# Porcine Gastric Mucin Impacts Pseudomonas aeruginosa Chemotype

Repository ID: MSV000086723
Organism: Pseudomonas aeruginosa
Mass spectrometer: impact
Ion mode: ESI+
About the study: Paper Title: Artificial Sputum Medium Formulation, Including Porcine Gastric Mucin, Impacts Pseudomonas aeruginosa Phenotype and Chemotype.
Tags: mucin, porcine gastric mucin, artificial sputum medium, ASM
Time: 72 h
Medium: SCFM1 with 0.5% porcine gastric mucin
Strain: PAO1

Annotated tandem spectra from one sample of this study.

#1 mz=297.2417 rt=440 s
67.054 30.4 = C5H7+
69.070 22.5 = C5H9+
79.053 63.2 = C6H7+
81.068 71.6
83.048 63.3
93.070 62.6 = C7H9+
95.084 100.0 = C7H11+
97.063 36.2
99.078 7.3
107.085 44.4 = C8H11+
111.080 19.9 = C7H11O+
119.090 8.4
121.100 80.6 = C9H13+
125.095 95.7 = C8H13O+
127.111 10.4 = C8H15O+
131.084 30.8 = C10H11+
135.116 73.7 = C10H15+
147.117 26.3 = C11H15+
149.130 20.8
153.128 22.3
159.114 11.5
163.111 11.2 = C11H15O+
165.118 8.6
167.143 6.1 = C11H19O+
173.132 20.5
181.159 24.6 = C12H21O+
182.981 5.1
189.128 5.4
197.152 7.3 = C12H21O2+
209.069 7.3
213.115 6.4
233.231 11.6
239.093 6.1
251.233 28.6
261.219 9.3 = C18H29O+ (2 H2O lost)
282.303 7.6
Interpretation: Ion formula C18H33O3+; adduct and structure open. Estimated probability 1.00.

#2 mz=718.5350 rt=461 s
71.084 8.6
95.084 10.6
97.101 5.5 = C7H13+
107.089 5.8
119.086 4.4 = C9H11+
120.086 6.3
139.150 4.8
155.182 6.0
177.161 5.6
184.072 87.4 = C5H15NO4P+
185.074 6.6
239.233 15.2
263.239 10.9
282.278 11.3 = C18H36NO+
301.135 6.1
308.293 4.4 = C20H38NO+
313.270 9.2
339.281 9.3
345.214 5.0
358.061 4.4
376.037 4.7
455.131 5.3
471.103 4.4
503.493 4.7
507.081 4.7
521.122 5.0
534.460 6.9 = C30H65NO4P+
542.489 8.4 = C36H64NO2+
550.241 5.1
575.503 100.0 = C37H67O4+
577.518 84.5 = C37H69O4+
583.416 7.0
596.036 4.2
638.267 4.9
647.183 4.8
714.417 6.3
Interpretation: Ion formula C39H77NO8P+; adduct and structure open. Class: Glycerophospholipids. Estimated probability 0.98.

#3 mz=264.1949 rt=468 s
120.043 17.6 = C7H6NO+
137.046 100.0 = C7H7NO2+•
138.049 5.9
147.064 2.5
152.071 47.6 = C8H10NO2+
153.072 5.5
175.062 5.7
176.065 2.6
261.170 5.8
264.196 2.8 = precursor
Interpretation: Likely formula C16H25NO2 ([M+H]+, ion C16H26NO2+). Estimated probability 0.95.
Ranked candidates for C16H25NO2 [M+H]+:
- 2-ethylhexyl 4-(methylamino)benzoate, CCCCC(CC)COC(=O)c1ccc(NC)cc1, p=0.30
- octan-2-yl 4-(methylamino)benzoate, CCCCCCC(C)OC(=O)c1ccc(NC)cc1, p=0.08
- something else, p=0.62

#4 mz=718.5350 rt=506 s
70.062 2.9
81.069 2.9
83.084 8.6 = C6H11+
95.082 13.3
97.100 5.0 = C7H13+
107.082 2.5
109.102 2.4
113.119 2.3
121.100 6.1 = C9H13+
135.115 4.8
163.149 4.1
178.089 3.2
184.073 88.9 = C5H15NO4P+
196.100 2.5
239.238 7.9
246.228 2.6
257.245 2.9
265.254 8.7
283.282 4.7
306.278 4.2 = C20H36NO+
308.296 8.2
321.277 2.4
335.252 2.4
339.288 3.8
351.245 3.1
362.268 2.3
392.288 2.7
419.702 2.8
425.210 2.7
527.094 2.5
575.502 46.4 = C37H67O4+
577.518 100.0 = C37H69O4+
578.522 38.5
580.526 3.3
666.487 2.5
716.472 3.7
Interpretation: Ion formula C39H77NO8P+; adduct and structure open. Class: Glycerophospholipids. Estimated probability 1.00.

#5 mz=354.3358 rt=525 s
67.054 17.1 = C5H7+
69.069 40.5 = C5H9+
71.085 10.3 = C5H11+
72.080 8.0
79.051 12.6
81.069 62.8 = C6H9+
83.084 43.6 = C6H11+
85.101 11.2 = C6H13+
91.053 25.0 = C7H7+
95.085 100.0 = C7H11+
97.100 54.2 = C7H13+
100.075 15.9
107.084 27.0
109.100 74.3 = C8H13+
111.117 22.5 = C8H15+
114.091 21.3
121.100 30.4 = C9H13+
123.116 21.9 = C9H15+
124.120 6.1
133.101 21.0 = C10H13+
135.116 38.4 = C10H15+
137.094 16.1
141.094 8.2
147.116 36.9 = C11H15+
149.133 10.2 = C11H17+
155.146 10.4
163.148 18.0 = C12H19+
165.161 8.7
175.149 23.0
177.163 14.4 = C13H21+
207.171 8.5
211.166 10.0
212.202 9.0
228.193 9.3
301.289 9.0 = C22H37+ (2 H2O + NH3 lost)
319.298 14.9 = C22H39O+ (H2O + NH3 lost)
Interpretation: Ion formula probably C22H44NO2+. Estimated probability 0.80.

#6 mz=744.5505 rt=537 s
81.067 4.6
95.084 5.3 = C7H11+
109.099 5.0
135.115 2.8
146.982 3.7
164.008 3.5
165.160 2.8
184.073 100.0 = C5H15NO4P+
207.178 2.6
245.220 2.5
265.254 3.5
308.303 2.2
323.298 2.5
339.290 3.6
491.359 2.3
558.485 29.5 = C36H64NO3+
601.520 12.3 = C39H69O4+
603.531 51.8 = C39H71O4+
682.478 27.7 = C38H69NO7P+ (C3H10O lost)
741.542 14.1
742.546 10.8
Interpretation: Ion formula C41H79NO8P+; adduct and structure open. Estimated probability 0.98.

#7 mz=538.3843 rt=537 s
79.053 6.6 = C6H7+
124.078 6.8
177.112 13.3
184.072 12.9 = C5H15NO4P+
197.015 5.2
197.071 5.2
210.076 6.2 = C10H12NO4+
212.163 16.7 = C12H22NO2+
217.063 6.3
221.137 10.3
222.972 6.6
226.148 5.5
232.131 7.3 = C14H18NO2+
256.257 9.2
259.188 11.1
262.176 5.8
264.266 8.1
270.971 5.6
281.294 9.3
282.276 27.0
290.199 7.9
299.299 24.8
311.983 6.8
336.164 6.0
345.960 6.0
352.119 6.6
366.374 25.3 = C24H48NO+
379.737 7.7
397.364 100.0 = C25H49O3+
410.723 5.9
457.205 5.5
462.342 5.5
477.331 5.6 = C25H50O6P+ (C2H7NO lost)
481.260 10.4
499.326 6.8
536.606 13.7
Interpretation: Ion formula probably C27H57NO7P+. Estimated probability 0.80.

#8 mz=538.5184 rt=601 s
252.267 15.0 = C17H34N+
264.268 100.0 = C18H34N+
265.271 20.3
266.275 2.4
281.293 2.8
282.278 23.5 = C18H36NO+
363.791 2.1
520.508 3.1
536.609 3.1
Interpretation: Cer 18:1;O2/16:0, C34H67NO3, [M+H]+; ceramide by its class-specific fragments.
